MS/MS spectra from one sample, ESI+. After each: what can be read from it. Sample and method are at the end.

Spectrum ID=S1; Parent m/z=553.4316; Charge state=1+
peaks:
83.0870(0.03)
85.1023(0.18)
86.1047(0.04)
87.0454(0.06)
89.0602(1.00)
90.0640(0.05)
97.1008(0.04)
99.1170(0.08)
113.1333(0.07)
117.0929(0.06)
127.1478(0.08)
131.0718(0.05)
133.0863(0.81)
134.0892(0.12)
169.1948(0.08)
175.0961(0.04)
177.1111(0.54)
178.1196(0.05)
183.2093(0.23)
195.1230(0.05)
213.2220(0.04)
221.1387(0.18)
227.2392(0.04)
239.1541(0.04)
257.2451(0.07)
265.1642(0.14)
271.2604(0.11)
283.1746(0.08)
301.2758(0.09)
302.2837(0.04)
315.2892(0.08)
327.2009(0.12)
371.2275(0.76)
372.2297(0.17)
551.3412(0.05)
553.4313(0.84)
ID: Ion C29H61O9+, likely [M+H]+ of C29H60O9; structure open. Confidence 0.97. Elutes at 399 s.
Peak assignments: m/z 553.4313 C29H61O9+ precursor | m/z 371.2275 C16H35O9+ | m/z 327.2009 C14H31O8+ | m/z 315.2892 C19H39O3+ | m/z 283.1746 C12H27O7+ | m/z 265.1642 C12H25O6+ | m/z 221.1387 C10H21O5+ | m/z 213.2220 C14H29O+ | m/z 195.1230 C8H19O5+ | m/z 175.0961 C8H15O4+ | m/z 169.1948 C12H25+ | m/z 133.0863 C6H13O3+ | m/z 127.1478 C9H19+ | m/z 113.1333 C8H17+ | m/z 99.1170 C7H15+ | m/z 97.1008 C7H13+ | m/z 89.0602 C4H9O2+
Chance of each structure for C29H60O9 [M+H]+: CCCCCCCCCCCCCOCCOCCOCCOCCOCCOCCOCCOCCO (36%) | CC(C)CCCCCCCCCCOCCOCCOCCOCCOCCOCCOCCOCCO (5%) | something else (59%)

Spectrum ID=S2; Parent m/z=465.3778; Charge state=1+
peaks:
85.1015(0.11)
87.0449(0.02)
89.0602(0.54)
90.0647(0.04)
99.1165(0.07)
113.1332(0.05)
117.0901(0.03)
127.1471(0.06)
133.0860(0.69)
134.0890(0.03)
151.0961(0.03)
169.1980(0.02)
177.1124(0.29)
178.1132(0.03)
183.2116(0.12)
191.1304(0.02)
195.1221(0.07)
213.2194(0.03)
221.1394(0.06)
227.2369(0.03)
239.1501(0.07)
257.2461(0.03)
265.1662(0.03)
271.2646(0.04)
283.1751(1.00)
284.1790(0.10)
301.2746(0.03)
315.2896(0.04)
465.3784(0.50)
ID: Ion C25H53O7+, likely [M+H]+ of C25H52O7; structure open. Confidence 0.99. Elutes at 401 s.
Peak assignments: m/z 465.3784 C25H53O7+ precursor | m/z 315.2896 C19H39O3+ | m/z 283.1751 C12H27O7+ | m/z 239.1501 C10H23O6+ | m/z 195.1221 C8H19O5+ | m/z 183.2116 C13H27+ | m/z 113.1332 C8H17+ | m/z 99.1165 C7H15+ | m/z 85.1015 C6H13+
Chance of each structure for C25H52O7 [M+H]+: CCCCCCCCCCCCCOCCOCCOCCOCCOCCOCCO (34%) | CC(C)CCCCCCCCCCOCCOCCOCCOCCOCCOCCO (13%) | something else (53%)

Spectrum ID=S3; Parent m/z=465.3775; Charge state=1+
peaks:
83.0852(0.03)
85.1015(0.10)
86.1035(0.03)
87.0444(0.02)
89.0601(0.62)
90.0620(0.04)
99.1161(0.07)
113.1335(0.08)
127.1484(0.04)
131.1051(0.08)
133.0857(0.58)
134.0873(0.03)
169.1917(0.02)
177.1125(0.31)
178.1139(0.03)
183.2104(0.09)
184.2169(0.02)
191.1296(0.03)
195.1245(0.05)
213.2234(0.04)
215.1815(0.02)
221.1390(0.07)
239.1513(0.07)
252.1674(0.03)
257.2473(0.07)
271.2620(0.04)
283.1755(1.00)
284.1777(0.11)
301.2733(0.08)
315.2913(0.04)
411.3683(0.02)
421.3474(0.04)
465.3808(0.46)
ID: Ion C25H53O7+, likely [M+H]+ of C25H52O7; structure open. Confidence 0.98. Elutes at 402 s.
Peak assignments: m/z 465.3808 C25H53O7+ precursor | m/z 301.2733 C18H37O3+ | m/z 283.1755 C12H27O7+ | m/z 257.2473 C16H33O2+ | m/z 183.2104 C13H27+ | m/z 127.1484 C9H19+ | m/z 113.1335 C8H17+ | m/z 99.1161 C7H15+ | m/z 85.1015 C6H13+
Chance of each structure for C25H52O7 [M+H]+: CCCCCCCCCCCCCOCCOCCOCCOCCOCCOCCO (34%) | CC(C)CCCCCCCCCCOCCOCCOCCOCCOCCOCCO (13%) | something else (53%)

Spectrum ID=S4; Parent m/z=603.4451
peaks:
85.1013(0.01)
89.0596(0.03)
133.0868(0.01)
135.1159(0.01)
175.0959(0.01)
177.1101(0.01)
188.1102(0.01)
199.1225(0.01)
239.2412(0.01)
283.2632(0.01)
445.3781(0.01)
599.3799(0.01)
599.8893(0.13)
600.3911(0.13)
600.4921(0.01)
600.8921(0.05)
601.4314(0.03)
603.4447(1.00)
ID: No annotation. Elutes at 411 s.

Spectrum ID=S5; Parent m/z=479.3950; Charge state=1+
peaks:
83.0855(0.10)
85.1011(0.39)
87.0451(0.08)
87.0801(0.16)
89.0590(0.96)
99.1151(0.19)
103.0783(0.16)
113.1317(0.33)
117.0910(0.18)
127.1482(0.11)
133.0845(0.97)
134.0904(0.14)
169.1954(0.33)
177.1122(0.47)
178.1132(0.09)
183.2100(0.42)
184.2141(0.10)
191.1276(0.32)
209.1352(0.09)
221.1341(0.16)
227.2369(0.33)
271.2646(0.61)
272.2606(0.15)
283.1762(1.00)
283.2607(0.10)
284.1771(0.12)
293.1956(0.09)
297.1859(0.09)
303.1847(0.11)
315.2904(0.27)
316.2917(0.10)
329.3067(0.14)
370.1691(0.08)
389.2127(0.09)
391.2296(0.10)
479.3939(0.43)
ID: Ion C26H55O7+, likely [M+H]+ of C26H54O7; structure open. Class: Organooxygen compounds. Confidence 0.91. Elutes at 421 s.
Peak assignments: m/z 479.3939 C26H55O7+ precursor | m/z 315.2904 C19H39O3+ | m/z 293.1956 C14H29O6+ | m/z 283.1762 C12H27O7+ | m/z 227.2369 C15H31O+ | m/z 191.1276 C9H19O4+ | m/z 183.2100 C13H27+ | m/z 169.1954 C12H25+ | m/z 127.1482 C9H19+ | m/z 117.0910 C6H13O2+ | m/z 113.1317 C8H17+ | m/z 87.0801 C5H11O+ | m/z 87.0451 C4H7O2+ | m/z 85.1011 C6H13+ | m/z 83.0855 C6H11+
Chance of each structure for C26H54O7 [M+H]+: 3,6,9,12,15,18-Hexaoxadotriacontan-1-ol, CCCCCCCCCCCCCCOCCOCCOCCOCCOCCOCCO (26%) | CCCCCCCCCCCCCOCCOCCOCCOCCOCCOCCOC (8%) | something else (66%)

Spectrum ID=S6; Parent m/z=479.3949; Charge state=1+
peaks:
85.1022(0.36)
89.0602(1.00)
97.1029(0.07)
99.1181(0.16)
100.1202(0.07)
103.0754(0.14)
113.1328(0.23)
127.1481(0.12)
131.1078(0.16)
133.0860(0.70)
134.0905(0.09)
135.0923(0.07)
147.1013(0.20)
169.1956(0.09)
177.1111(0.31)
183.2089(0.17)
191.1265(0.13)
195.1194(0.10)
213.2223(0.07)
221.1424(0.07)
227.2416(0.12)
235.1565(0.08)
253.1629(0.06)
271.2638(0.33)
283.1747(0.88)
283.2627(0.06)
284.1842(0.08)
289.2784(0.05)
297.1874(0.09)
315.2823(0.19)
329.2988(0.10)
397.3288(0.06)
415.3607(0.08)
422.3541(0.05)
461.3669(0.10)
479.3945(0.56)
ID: Ion C26H55O7+, likely [M+H]+ of C26H54O7; structure open. Confidence 0.90. Elutes at 422 s.
Peak assignments: m/z 479.3945 C26H55O7+ precursor | m/z 283.1747 C12H27O7+ | m/z 271.2638 C17H35O2+ | m/z 213.2223 C14H29O+ | m/z 169.1956 C12H25+ | m/z 147.1013 C7H15O3+ | m/z 131.1078 C7H15O2+ | m/z 127.1481 C9H19+ | m/z 113.1328 C8H17+ | m/z 103.0754 C5H11O2+ | m/z 85.1022 C6H13+
Chance of each structure for C26H54O7 [M+H]+: 3,6,9,12,15,18-Hexaoxadotriacontan-1-ol, CCCCCCCCCCCCCCOCCOCCOCCOCCOCCOCCO (26%) | CCCCCCCCCCCCCOCCOCCOCCOCCOCCOCCOC (8%) | something else (66%)

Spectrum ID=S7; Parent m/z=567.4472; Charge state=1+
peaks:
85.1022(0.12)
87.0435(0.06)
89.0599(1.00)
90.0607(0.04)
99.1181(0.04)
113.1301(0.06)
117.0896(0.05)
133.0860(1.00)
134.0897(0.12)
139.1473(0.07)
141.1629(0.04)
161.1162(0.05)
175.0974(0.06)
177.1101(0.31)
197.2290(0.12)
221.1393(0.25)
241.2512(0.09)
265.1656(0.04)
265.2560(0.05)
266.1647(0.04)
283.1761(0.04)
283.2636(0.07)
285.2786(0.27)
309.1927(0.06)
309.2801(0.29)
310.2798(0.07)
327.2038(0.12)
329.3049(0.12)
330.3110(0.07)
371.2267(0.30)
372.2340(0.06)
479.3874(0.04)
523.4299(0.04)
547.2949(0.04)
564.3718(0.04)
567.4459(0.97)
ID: Ion C30H63O9+, likely [M+H]+ of C30H62O9; structure open. Class: Organooxygen compounds. Confidence 0.94. Elutes at 426 s.
Peak assignments: m/z 567.4459 C30H63O9+ precursor | m/z 329.3049 C20H41O3+ | m/z 309.2801 C20H37O2+ | m/z 285.2786 C18H37O2+ | m/z 283.2636 C18H35O2+ | m/z 283.1761 C12H27O7+ | m/z 265.1656 C12H25O6+ | m/z 221.1393 C10H21O5+ | m/z 175.0974 C8H15O4+ | m/z 133.0860 C6H13O3+ | m/z 89.0599 C4H9O2+ | m/z 87.0435 C4H7O2+ | m/z 85.1022 C6H13+
Chance of each structure for C30H62O9 [M+H]+: CCCCCCCCCCCCCCOCCOCCOCCOCCOCCOCCOCCOCCO (49%) | something else (51%)

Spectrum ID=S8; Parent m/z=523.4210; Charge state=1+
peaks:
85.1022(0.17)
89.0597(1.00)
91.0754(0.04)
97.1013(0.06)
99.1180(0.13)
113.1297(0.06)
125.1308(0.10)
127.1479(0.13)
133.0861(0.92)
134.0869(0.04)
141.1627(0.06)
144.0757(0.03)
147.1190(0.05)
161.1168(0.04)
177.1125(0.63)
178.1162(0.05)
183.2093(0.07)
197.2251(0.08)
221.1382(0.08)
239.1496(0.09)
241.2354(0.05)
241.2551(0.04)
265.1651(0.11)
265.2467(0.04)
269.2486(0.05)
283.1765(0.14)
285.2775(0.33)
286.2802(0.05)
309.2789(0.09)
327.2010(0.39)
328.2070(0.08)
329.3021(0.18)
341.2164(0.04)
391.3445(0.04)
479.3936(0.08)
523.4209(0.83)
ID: Ion C28H59O8+, likely [M+H]+ of C28H58O8; structure open. Confidence 0.94. Elutes at 427 s.
Peak assignments: m/z 523.4209 C28H59O8+ precursor | m/z 479.3936 C26H55O7+ (C2H4O lost) | m/z 341.2164 C15H33O8+ | m/z 327.2010 C14H31O8+ | m/z 269.2486 C17H33O2+ | m/z 265.1651 C12H25O6+ | m/z 239.1496 C10H23O6+ | m/z 127.1479 C9H19+ | m/z 97.1013 C7H13+ | m/z 91.0754 C4H11O2+ | m/z 85.1022 C6H13+
Chance of each structure for C28H58O8 [M+H]+: CCCCCCCCCCCCCCOCCOCCOCCOCCOCCOCCOCCO (45%) | something else (55%)

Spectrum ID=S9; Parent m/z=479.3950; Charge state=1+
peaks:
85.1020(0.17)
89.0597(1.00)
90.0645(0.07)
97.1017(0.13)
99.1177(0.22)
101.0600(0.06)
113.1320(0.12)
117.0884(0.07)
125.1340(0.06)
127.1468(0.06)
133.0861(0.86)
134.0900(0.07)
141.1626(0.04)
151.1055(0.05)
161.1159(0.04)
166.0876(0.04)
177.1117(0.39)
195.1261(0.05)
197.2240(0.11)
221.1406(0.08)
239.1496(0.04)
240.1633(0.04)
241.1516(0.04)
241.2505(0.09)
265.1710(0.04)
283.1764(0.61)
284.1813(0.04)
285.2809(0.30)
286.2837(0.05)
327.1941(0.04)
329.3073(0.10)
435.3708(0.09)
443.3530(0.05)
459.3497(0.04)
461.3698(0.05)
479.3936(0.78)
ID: Ion C26H55O7+, likely [M+H]+ of C26H54O7; structure open. Confidence 0.98. Elutes at 429 s.
Peak assignments: m/z 479.3936 C26H55O7+ precursor | m/z 283.1764 C12H27O7+ | m/z 113.1320 C8H17+ | m/z 101.0600 C5H9O2+ | m/z 99.1177 C7H15+ | m/z 97.1017 C7H13+ | m/z 85.1020 C6H13+
Chance of each structure for C26H54O7 [M+H]+: 3,6,9,12,15,18-Hexaoxadotriacontan-1-ol, CCCCCCCCCCCCCCOCCOCCOCCOCCOCCOCCO (47%) | something else (53%)

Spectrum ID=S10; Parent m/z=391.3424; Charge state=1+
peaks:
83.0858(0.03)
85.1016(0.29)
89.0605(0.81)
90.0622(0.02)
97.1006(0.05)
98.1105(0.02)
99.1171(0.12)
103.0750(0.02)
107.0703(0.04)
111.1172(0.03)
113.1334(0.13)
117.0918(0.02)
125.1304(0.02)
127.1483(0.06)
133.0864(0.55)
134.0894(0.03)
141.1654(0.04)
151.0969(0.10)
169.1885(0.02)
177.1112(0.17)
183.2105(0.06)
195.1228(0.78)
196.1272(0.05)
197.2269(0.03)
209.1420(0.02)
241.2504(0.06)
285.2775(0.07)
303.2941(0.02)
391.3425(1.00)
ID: Ion C22H47O5+, likely [M+H]+ of C22H46O5; structure open. Class: Organooxygen compounds. Confidence 0.99. Elutes at 430 s.
Peak assignments: m/z 391.3425 C22H47O5+ precursor | m/z 195.1228 C8H19O5+ | m/z 183.2105 C13H27+ | m/z 151.0969 C6H15O4+ | m/z 127.1483 C9H19+ | m/z 113.1334 C8H17+ | m/z 107.0703 C4H11O3+ | m/z 99.1171 C7H15+ | m/z 97.1006 C7H13+ | m/z 85.1016 C6H13+
Chance of each structure for C22H46O5 [M+H]+: 2-[2-[2-(2-tetradecoxyethoxy)ethoxy]ethoxy]ethanol, CCCCCCCCCCCCCCOCCOCCOCCOCCO (48%) | something else (52%)

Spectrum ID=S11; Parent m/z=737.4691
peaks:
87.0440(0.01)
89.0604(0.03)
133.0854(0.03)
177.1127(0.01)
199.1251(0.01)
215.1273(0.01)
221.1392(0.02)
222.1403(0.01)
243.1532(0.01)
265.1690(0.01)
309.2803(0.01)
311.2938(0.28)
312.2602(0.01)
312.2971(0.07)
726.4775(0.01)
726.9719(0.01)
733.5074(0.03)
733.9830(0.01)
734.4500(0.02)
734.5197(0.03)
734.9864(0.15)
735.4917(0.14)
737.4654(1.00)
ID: Unknown. Elutes at 455 s.

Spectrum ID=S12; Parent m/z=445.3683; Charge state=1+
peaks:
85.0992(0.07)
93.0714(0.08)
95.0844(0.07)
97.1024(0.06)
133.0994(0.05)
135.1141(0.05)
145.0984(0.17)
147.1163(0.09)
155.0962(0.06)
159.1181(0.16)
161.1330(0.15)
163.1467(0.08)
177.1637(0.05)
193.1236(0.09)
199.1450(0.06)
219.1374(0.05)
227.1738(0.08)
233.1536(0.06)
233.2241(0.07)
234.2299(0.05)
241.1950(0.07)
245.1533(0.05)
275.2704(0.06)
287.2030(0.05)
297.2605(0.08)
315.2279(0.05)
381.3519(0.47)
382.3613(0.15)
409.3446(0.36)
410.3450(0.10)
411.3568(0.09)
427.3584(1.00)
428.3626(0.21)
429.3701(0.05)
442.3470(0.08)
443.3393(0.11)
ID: Ion formula C29H49O3+; adduct and structure open. Confidence 0.92. Elutes at 487 s.
Peak assignments: m/z 427.3584 C29H47O2+ (H2O lost) | m/z 381.3519 C28H45+ (CH2O2 + H2O lost) | m/z 245.1533 C16H21O2+ | m/z 241.1950 C18H25+ | m/z 233.1536 C15H21O2+ | m/z 219.1374 C14H19O2+ | m/z 177.1637 C13H21+ | m/z 161.1330 C12H17+ | m/z 147.1163 C11H15+

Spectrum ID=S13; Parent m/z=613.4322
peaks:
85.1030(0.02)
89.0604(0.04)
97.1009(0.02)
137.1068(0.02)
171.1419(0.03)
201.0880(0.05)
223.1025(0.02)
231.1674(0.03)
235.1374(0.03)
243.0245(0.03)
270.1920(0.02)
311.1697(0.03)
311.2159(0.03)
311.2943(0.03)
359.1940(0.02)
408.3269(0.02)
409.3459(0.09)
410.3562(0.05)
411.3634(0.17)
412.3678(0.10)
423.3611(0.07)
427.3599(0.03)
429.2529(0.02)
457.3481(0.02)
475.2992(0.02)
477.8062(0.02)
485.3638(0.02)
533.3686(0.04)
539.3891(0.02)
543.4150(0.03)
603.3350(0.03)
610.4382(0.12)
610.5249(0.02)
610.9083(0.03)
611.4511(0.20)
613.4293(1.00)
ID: No annotation. Elutes at 499 s.

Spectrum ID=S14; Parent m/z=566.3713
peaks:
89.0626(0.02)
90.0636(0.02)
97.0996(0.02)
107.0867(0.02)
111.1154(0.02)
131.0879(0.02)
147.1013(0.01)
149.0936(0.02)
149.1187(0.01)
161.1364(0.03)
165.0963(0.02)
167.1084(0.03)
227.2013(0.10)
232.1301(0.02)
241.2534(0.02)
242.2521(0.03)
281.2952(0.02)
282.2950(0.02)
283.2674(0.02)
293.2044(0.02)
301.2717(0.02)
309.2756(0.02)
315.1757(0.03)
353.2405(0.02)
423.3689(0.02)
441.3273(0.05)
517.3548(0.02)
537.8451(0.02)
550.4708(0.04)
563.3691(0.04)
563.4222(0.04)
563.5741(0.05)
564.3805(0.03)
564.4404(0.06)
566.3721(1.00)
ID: Unknown. Elutes at 508 s.

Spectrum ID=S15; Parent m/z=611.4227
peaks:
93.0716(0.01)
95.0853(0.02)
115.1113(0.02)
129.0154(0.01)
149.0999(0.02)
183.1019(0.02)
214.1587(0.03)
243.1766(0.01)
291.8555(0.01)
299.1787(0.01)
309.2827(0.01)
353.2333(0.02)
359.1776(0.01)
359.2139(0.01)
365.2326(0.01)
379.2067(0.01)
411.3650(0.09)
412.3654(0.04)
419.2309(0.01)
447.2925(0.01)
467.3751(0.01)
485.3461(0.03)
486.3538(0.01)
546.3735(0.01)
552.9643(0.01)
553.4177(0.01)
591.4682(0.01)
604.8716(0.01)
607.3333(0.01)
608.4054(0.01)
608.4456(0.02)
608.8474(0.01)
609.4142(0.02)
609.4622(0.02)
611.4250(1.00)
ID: Not annotated. Elutes at 508 s.

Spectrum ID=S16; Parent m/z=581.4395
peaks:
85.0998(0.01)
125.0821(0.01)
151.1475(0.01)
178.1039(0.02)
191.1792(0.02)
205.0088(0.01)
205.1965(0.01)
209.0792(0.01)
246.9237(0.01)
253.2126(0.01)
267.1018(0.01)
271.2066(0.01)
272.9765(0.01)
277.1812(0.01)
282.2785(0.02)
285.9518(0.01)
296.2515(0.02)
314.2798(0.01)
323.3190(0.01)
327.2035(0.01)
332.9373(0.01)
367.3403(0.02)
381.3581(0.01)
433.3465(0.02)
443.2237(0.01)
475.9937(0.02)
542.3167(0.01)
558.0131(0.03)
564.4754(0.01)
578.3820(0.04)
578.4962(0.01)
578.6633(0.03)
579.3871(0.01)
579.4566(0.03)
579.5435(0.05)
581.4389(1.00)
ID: Not annotated. Elutes at 541 s.

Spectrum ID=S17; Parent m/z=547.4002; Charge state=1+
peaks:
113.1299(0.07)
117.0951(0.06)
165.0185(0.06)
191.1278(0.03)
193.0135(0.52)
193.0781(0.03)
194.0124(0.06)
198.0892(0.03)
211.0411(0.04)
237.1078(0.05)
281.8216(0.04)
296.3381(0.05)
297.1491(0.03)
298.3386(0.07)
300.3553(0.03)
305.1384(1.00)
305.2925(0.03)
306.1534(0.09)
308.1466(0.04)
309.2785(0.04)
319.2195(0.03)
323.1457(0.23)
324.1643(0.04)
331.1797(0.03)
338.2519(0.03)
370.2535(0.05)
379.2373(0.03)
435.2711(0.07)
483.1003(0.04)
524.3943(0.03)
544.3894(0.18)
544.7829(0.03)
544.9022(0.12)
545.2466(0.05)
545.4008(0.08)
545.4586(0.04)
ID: Ion C33H55O6+, likely [M+H]+ of C33H54O6; structure open. Confidence 0.93. Elutes at 578 s.
Peak assignments: m/z 305.1384 C17H21O5+ | m/z 193.0135 C9H5O5+ | m/z 165.0185 C8H5O4+
Chance of each structure for C33H54O6 [M+H]+: Tris(2-ethylhexyl)trimellitate, CCCCC(CC)COC(=O)c1ccc(C(=O)OCC(CC)CCCC)c(C(=O)OCC(CC)CCCC)c1 (30%) | trioctyl benzene-1,2,4-tricarboxylate, CCCCCCCCOC(=O)c1ccc(C(=O)OCCCCCCCC)c(C(=O)OCCCCCCCC)c1 (23%) | tris(2-methylheptyl) benzene-1,2,4-tricarboxylate, CCCCCC(C)COC(=O)c1ccc(C(=O)OCC(C)CCCCC)c(C(=O)OCC(C)CCCCC)c1 (9%) | something else (38%)

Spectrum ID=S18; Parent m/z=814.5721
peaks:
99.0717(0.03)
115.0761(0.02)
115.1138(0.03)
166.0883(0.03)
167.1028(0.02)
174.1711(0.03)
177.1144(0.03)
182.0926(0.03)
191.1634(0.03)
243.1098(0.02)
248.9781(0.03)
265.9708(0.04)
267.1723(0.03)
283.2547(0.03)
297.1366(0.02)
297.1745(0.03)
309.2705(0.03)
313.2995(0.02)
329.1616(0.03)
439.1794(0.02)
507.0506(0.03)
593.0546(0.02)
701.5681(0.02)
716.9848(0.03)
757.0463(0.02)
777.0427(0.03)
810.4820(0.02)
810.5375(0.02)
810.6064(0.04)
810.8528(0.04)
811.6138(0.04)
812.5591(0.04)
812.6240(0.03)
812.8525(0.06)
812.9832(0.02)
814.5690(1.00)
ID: Unknown. Elutes at 578 s.

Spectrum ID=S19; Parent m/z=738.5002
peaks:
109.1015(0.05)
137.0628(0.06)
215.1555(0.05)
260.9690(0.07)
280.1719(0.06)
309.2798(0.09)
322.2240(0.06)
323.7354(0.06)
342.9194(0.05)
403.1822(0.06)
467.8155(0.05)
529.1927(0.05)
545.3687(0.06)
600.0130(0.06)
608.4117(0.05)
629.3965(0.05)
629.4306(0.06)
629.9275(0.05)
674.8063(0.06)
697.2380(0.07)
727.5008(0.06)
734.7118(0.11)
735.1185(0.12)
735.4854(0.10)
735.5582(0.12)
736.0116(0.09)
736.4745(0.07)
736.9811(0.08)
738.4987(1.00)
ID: Unknown. Elutes at 600 s.

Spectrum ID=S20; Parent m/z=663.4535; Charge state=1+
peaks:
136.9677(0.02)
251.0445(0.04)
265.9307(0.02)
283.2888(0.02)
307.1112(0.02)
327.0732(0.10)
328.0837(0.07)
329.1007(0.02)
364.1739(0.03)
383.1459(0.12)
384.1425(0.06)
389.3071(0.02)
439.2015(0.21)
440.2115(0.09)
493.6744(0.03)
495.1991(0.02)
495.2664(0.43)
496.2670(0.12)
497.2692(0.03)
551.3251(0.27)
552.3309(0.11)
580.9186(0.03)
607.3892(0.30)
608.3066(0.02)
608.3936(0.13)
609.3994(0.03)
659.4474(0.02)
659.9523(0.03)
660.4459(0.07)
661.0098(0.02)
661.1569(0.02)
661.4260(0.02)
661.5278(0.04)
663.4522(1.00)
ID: Putatively Tris(2,4-di-tert-butylphenyl)phosphate (C42H63O4P, [M+H]+): CC(C)(C)c1ccc(OP(=O)(Oc2ccc(C(C)(C)C)cc2C(C)(C)C)Oc2ccc(C(C)(C)C)cc2C(C)(C)C)c(C(C)(C)C)c1 Regioisomers cannot be ruled out by MS2. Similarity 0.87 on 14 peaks. Elutes at 603 s.
Peak assignments: m/z 663.4522 C42H64O4P+ precursor | m/z 495.2664 C30H40O4P+ | m/z 440.2115 C26H33O4P+•
